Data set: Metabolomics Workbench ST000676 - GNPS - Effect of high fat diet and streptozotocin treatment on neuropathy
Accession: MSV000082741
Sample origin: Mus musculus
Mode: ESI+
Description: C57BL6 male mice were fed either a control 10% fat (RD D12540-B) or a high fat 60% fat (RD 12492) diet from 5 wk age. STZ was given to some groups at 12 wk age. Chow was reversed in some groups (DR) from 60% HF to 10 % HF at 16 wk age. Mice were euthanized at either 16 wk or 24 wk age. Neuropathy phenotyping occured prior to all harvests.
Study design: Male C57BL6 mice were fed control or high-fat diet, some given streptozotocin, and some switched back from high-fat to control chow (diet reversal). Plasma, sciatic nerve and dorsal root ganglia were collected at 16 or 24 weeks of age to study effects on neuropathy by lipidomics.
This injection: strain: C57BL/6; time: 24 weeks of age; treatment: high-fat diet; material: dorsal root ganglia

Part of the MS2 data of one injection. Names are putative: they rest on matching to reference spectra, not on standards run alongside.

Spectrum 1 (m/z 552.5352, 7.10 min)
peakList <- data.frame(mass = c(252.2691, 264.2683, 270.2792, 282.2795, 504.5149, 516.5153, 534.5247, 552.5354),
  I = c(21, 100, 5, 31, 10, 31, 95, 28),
  ann = c("C17H34N+", "C18H34N+", "C17H36NO+", "C18H36NO+", "C34H66NO+ (loss of CH4O2)", "C35H66NO+ (loss of 2 H2O)", "C35H68NO2+ (loss of H2O)", "C35H70NO3+ (precursor)"))
Annotation: Head-group and chain ions give ceramide: Cer 18:1;O2/17:0, C35H69NO3, [M+H]+.

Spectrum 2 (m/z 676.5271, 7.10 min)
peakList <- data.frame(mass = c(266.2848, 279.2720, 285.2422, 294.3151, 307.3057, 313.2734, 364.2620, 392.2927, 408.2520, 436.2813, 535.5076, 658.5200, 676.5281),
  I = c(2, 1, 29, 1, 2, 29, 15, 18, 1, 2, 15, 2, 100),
  ann = c("C18H36N+", NA, "C17H33O3+", "C20H40N+", NA, "C19H37O3+", NA, "C20H43NO4P+", "C19H39NO6P+", "C21H43NO6P+", "C35H67O3+", "C37H73NO6P+ (loss of H2O)", "C37H75NO7P+ (precursor)"))
Annotation: Ion C37H75NO7P+, likely [M+H]+ of C37H74NO7P; structure open. Likely class: Glycerophospholipids. Estimated probability 1.00.

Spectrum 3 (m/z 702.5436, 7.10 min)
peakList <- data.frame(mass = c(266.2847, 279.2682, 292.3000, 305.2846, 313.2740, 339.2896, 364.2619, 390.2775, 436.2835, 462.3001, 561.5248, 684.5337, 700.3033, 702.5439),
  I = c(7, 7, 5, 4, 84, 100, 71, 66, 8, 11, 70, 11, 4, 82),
  ann = c("C18H36N+", "C19H35O+", "C20H38N+", NA, "C19H37O3+", "C21H39O3+", NA, "C20H41NO4P+", "C21H43NO6P+", "C23H45NO6P+", "C37H69O3+", "C39H75NO6P+ (loss of H2O)", NA, "C39H77NO7P+ (precursor)"))
Annotation: Ion C39H77NO7P+, likely [M+H]+ of C39H76NO7P; structure open. Likely class: Glycerophospholipids. Estimated probability 0.99.

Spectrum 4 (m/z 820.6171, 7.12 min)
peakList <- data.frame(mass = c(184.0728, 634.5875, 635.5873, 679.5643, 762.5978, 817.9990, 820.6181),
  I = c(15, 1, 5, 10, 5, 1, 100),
  ann = c("C5H15NO4P+", "C37H81NO4P+", NA, NA, NA, NA, "C48H87NO7P+ (precursor)"))
Annotation: ether phosphatidylcholine; PC O-40:6; C48H86NO7P; [M+H]+.

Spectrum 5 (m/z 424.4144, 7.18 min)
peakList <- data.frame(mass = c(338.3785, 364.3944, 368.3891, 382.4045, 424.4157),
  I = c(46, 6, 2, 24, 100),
  ann = c("C23H48N+ (loss of C4H6O2)", "C25H50N+ (loss of C2H4O2)", NA, "C25H52NO+ (loss of C2H2O)", "C27H54NO2+ (precursor)"))
Annotation: Tentative composition C27H54NO2+. Estimated probability 0.76.

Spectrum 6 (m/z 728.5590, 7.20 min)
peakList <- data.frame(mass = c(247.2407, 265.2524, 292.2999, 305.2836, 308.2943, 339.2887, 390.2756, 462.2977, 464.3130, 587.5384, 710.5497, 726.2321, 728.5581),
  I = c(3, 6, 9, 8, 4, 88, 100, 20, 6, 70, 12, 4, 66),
  ann = c(NA, "C18H33O+", "C20H38N+", "C21H37O+", "C20H38NO+", "C21H39O3+", "C20H41NO4P+", "C23H45NO6P+", "C23H47NO6P+", "C39H71O3+", "C41H77NO6P+ (loss of H2O)", NA, "C41H79NO7P+ (precursor)"))
Annotation: Ion C41H79NO7P+, likely [M+H]+ of C41H78NO7P; structure open. Likely class: Glycerophospholipids. Estimated probability 0.97.

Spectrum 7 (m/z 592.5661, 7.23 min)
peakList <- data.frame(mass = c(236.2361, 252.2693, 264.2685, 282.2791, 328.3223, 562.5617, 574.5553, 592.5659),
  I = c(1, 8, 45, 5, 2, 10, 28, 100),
  ann = c(NA, "C17H34N+", "C18H34N+", "C18H36NO+", "C20H42NO2+", NA, "C38H72NO2+ (loss of H2O)", "C38H74NO3+ (precursor)"))
Annotation: Cer 18:1;O2/20:1, C38H73NO3, [M+H]+; ceramide by its class-specific fragments.

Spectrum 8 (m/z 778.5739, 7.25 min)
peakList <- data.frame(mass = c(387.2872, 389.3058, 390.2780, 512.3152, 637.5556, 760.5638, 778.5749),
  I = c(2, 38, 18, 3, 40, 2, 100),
  ann = c("C25H39O3+", "C25H41O3+", NA, "C27H47NO6P+", "C43H73O3+", NA, "C45H81NO7P+ (precursor)"))
Annotation: Ion C45H81NO7P+, likely [M+H]+ of C45H80NO7P; structure open. Likely class: Glycerophospholipids. Estimated probability 0.99.

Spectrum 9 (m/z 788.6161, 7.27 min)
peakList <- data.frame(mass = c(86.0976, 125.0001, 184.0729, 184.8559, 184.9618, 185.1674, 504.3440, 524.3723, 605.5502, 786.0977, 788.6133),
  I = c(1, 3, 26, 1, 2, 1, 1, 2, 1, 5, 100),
  ann = c(NA, "C2H6O4P+", "C5H15NO4P+", NA, NA, NA, NA, "C26H55NO7P+", NA, NA, "C44H87NO8P+ (precursor)"))
Annotation: Fragments are those of a phosphatidylcholine. Mass fits PC 36:1, C44H86NO8P, as [M+H]+.

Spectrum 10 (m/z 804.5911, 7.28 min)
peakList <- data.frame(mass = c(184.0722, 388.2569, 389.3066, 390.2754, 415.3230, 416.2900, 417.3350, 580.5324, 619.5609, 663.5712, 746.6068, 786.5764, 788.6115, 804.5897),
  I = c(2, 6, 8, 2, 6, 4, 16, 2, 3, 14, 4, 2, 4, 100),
  ann = c("C9H12O4+•", NA, "C25H41O3+", "C20H41NO4P+", NA, "C22H43NO4P+", "C27H45O3+", "C36H70NO4+", NA, "C45H75O3+", NA, "C47H81NO6P+ (loss of H2O)", NA, "C47H83NO7P+ (precursor)"))
Annotation: The ion is C47H83NO7P+. Likely class: Glycerophospholipids. Estimated probability 0.97.

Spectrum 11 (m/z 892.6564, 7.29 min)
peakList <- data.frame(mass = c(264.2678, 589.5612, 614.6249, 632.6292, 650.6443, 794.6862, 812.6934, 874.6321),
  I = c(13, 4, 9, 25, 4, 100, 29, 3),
  ann = c("C18H34N+", NA, "C42H80NO+", NA, NA, "C48H92NO7+ (loss of H2O4S)", "C48H94NO8+ (loss of SO3)", NA))
Annotation: Ion C48H94NO11S+, likely [M+H]+ of C48H93NO11S; structure open. Likely class: Sphingolipids. Estimated probability 0.99.

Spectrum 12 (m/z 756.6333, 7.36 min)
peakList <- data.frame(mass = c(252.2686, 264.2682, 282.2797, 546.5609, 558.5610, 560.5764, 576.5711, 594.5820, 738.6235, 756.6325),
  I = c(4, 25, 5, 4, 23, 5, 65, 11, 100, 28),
  ann = c("C17H34N+", "C18H34N+", "C18H36NO+", "C37H72NO+", "C38H72NO+", "C38H74NO+", "C38H74NO2+", "C38H76NO3+", "C44H84NO7+ (loss of H2O)", "C44H86NO8+ (precursor)"))
Annotation: Ion C44H86NO8+, likely [M+H]+ of C44H85NO8; structure open. Likely class: Sphingolipids. Estimated probability 0.97.

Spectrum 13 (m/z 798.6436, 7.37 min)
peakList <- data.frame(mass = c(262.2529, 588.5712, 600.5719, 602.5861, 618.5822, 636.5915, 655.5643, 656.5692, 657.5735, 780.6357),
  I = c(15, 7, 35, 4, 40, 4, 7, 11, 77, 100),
  ann = c("C18H32N+", "C39H74NO2+", "C40H74NO2+", "C40H76NO2+", "C40H76NO3+", "C40H78NO4+", "C43H75O4+", NA, NA, "C46H86NO8+ (loss of H2O)"))
Annotation: Ion C46H88NO9+, likely [M+H]+ of C46H87NO9; structure open. Likely class: Sphingolipids. Estimated probability 0.97.

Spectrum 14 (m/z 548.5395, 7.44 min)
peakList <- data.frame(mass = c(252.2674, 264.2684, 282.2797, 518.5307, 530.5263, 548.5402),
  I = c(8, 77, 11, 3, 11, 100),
  ann = c("C17H34N+", "C18H34N+", "C18H36NO+", NA, NA, "C36H70NO2+ (precursor)"))
Annotation: The ion is C36H70NO2+. Likely class: Sphingolipids. Estimated probability 1.00.

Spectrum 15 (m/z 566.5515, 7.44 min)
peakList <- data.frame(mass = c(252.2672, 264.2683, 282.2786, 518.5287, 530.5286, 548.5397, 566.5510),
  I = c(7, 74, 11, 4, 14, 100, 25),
  ann = c("C17H34N+", "C18H34N+", "C18H36NO+", "C35H68NO+ (loss of CH4O2)", "C36H68NO+ (loss of 2 H2O)", "C36H70NO2+ (loss of H2O)", "C36H72NO3+ (precursor)"))
Annotation: ceramide; Cer 18:1;O2/18:0; C36H71NO3; [M+H]+.

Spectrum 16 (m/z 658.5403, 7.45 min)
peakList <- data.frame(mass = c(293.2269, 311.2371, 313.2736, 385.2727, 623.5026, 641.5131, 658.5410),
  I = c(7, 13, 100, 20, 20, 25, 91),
  ann = c("C22H29+", "C22H31O+", "C19H37O3+", "C25H37O3+", "C41H67O4+ (loss of H2O + NH3)", "C41H69O5+ (loss of NH3)", "C41H72NO5+ (precursor)"))
Annotation: diacylglycerol; DG 16:0_22:6; C41H68O5; [M+NH4]+. Chain lengths come from the fragments; sn-positions and double-bond positions are open.

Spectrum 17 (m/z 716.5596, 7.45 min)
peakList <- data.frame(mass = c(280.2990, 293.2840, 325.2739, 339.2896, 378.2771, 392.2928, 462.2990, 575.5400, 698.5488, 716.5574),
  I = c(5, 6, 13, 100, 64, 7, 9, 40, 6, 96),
  ann = c("C19H38N+", "C20H37O+", "C20H37O3+", "C21H39O3+", NA, NA, "C23H45NO6P+", "C38H71O3+", "C40H77NO6P+ (loss of H2O)", "C40H79NO7P+ (precursor)"))
Annotation: Ion C40H79NO7P+, likely [M+H]+ of C40H78NO7P; structure open. Likely class: Glycerophospholipids. Estimated probability 1.00.

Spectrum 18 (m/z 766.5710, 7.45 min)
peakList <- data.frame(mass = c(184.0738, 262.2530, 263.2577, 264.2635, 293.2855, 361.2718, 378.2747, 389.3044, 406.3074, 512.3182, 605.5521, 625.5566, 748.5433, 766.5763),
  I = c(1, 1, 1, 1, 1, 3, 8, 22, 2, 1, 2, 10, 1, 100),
  ann = c("C5H15NO4P+", "C18H32N+", NA, NA, "C20H37O+", "C23H37O3+", "C19H41NO4P+", "C25H41O3+", "C21H45NO4P+", NA, "C39H73O4+", "C42H73O3+", NA, "C44H81NO7P+ (precursor)"))
Annotation: The ion is C44H81NO7P+. Likely class: Glycerophospholipids. Estimated probability 0.99.

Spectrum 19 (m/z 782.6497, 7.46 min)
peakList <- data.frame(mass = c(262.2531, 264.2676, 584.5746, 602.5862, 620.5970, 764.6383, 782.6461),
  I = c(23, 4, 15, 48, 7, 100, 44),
  ann = c("C18H32N+", NA, "C40H74NO+", "C40H76NO2+", "C40H78NO3+", "C46H86NO7+ (loss of H2O)", "C46H88NO8+ (precursor)"))
Annotation: Ion C46H88NO8+, likely [M+H]+ of C46H87NO8; structure open. Likely class: Sphingolipids. Estimated probability 0.97.

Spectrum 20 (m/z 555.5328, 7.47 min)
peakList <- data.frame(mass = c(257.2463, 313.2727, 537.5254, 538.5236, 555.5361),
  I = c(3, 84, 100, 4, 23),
  ann = c(NA, "C19H37O3+", "C35H69O3+ (loss of H2O)", NA, "C35H71O4+ (precursor)"))
Annotation: The ion is C35H71O4+. Likely class: Glycerolipids. Estimated probability 1.00.

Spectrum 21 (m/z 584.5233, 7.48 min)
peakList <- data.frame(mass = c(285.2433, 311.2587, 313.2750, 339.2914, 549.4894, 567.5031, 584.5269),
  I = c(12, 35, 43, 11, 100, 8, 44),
  ann = c("C17H33O3+", "C19H35O3+", "C19H37O3+", NA, "C35H65O4+ (loss of H2O + NH3)", NA, "C35H70NO5+ (precursor)"))
Annotation: Head-group and chain ions give diacylglycerol: DG 16:0_16:1, C35H66O5, [M+NH4]+.

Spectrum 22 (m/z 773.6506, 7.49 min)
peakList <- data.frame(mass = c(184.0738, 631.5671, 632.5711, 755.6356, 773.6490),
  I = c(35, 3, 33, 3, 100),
  ann = c("C5H15NO4P+", NA, "C37H79NO4P+", NA, "C44H90N2O6P+ (precursor)"))
Annotation: sphingomyelin; SM 39:1;O2; C44H89N2O6P; [M+H]+.

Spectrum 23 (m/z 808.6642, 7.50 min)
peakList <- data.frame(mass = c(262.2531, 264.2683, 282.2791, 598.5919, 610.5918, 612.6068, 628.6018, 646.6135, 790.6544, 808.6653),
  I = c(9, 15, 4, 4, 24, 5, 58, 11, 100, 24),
  ann = c("C18H32N+", "C18H34N+", NA, NA, "C42H76NO+", "C42H78NO+", "C42H78NO2+", "C42H80NO3+", "C48H88NO7+ (loss of H2O)", "C48H90NO8+ (precursor)"))
Annotation: Ion C48H90NO8+, likely [M+H]+ of C48H89NO8; structure open. Likely class: Sphingolipids. Estimated probability 0.99.

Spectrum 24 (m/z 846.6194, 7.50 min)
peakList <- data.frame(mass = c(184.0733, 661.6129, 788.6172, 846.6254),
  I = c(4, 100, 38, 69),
  ann = c(NA, "C43H81O4+", "C44H87NO8P+ (loss of C2H2O2)", "C46H89NO10P+ (precursor)"))
Annotation: Level 3: PS 40:1 | C46H88NO10P | [M+H]+.

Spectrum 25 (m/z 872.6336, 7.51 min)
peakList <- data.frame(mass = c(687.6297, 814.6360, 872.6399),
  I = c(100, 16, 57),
  ann = c("C45H83O4+", NA, "C48H91NO10P+ (precursor)"))
Annotation: [M+H]+ of PS 42:2, C48H90NO10P (rule-based lipid annotation).

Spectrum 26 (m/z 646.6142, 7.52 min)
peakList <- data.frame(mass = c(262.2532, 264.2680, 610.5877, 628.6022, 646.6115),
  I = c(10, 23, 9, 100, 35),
  ann = c("C18H32N+", "C18H34N+", NA, "C42H78NO2+ (loss of H2O)", "C42H80NO3+ (precursor)"))
Annotation: Ion C42H80NO3+, likely [M+H]+ of C42H79NO3; structure open. Likely class: Sphingolipids. Estimated probability 0.99.

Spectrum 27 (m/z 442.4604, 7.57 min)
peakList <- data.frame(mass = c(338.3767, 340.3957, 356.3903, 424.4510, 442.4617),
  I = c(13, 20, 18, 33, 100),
  ann = c("C23H48N+", NA, "C23H50NO+ (loss of C5H10O)", "C28H58NO+ (loss of H2O)", "C28H60NO2+ (precursor)"))
Annotation: The ion is C28H60NO2+. Estimated probability 0.96.

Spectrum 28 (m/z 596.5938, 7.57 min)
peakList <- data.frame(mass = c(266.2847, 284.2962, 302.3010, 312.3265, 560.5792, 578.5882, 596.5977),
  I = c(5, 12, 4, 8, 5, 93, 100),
  ann = c("C18H36N+", "C18H38NO+", NA, "C20H42NO+", "C38H74NO+ (loss of 2 H2O)", "C38H76NO2+ (loss of H2O)", "C38H78NO3+ (precursor)"))
Annotation: Cer 38:0;O2, C38H77NO3, [M+H]+ (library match). Sum composition; the individual chains are not resolved. Class: ceramide.

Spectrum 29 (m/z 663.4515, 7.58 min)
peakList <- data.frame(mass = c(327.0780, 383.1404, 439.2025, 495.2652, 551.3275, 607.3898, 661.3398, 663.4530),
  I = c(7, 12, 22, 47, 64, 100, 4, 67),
  ann = c(NA, "C22H24O4P+", "C26H32O4P+", "C30H40O4P+", "C34H48O4P+", "C38H56O4P+ (loss of C4H8)", NA, "C42H64O4P+ (precursor)"))
Annotation: Formula C42H63O4P, ion [M+H]+. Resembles Tris(2,4-di-tert-butylphenyl)phosphate (CC(C)(C)c1ccc(OP(=O)(Oc2ccc(C(C)(C)C)cc2C(C)(C)C)Oc2ccc(C(C)(C)C)cc2C(C)(C)C)c(C(C)(C)C)c1) but not peak for peak; possibly an isomer. Belongs to Organic phosphoric acids and derivatives.

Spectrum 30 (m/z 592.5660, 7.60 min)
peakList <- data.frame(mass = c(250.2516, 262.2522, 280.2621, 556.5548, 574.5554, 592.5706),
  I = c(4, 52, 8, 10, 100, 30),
  ann = c(NA, "C18H32N+", "C18H34NO+", NA, "C38H72NO2+ (loss of H2O)", "C38H74NO3+ (precursor)"))
Annotation: Ion C38H74NO3+, likely [M+H]+ of C38H73NO3; structure open. Estimated probability 0.99.

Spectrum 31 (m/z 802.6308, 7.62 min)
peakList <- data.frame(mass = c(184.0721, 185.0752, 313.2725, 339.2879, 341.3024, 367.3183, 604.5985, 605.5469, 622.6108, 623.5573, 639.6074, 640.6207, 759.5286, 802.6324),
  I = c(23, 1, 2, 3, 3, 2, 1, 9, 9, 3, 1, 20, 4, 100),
  ann = c("C9H12O4+•", NA, "C19H37O3+", "C21H39O3+", NA, NA, NA, "C39H73O4+", "C40H80NO3+", NA, "C44H79O2+", "C40H82NO4+", NA, "C45H89NO8P+ (precursor)"))
Annotation: Fragments are those of a phosphatidylcholine. Mass fits PC 37:1, C45H88NO8P, as [M+H]+.

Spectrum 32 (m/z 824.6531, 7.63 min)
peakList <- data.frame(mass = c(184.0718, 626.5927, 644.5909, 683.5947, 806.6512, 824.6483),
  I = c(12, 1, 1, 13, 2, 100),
  ann = c(NA, NA, NA, "C45H79O4+", NA, "C48H91NO7P+ (precursor)"))
Annotation: ether phosphatidylcholine; PC O-40:4; C48H90NO7P; [M+H]+. Only the total of carbons and double bonds is known.

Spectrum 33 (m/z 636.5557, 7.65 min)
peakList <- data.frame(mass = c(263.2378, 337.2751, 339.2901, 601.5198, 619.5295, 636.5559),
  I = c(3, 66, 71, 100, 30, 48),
  ann = c(NA, "C21H37O3+", "C21H39O3+", "C39H69O4+ (loss of H2O + NH3)", "C39H71O5+ (loss of NH3)", "C39H74NO5+ (precursor)"))
Annotation: [M+NH4]+ of DG 18:1_18:2, C39H70O5 (rule-based lipid annotation). Double-bond positions are not determined.
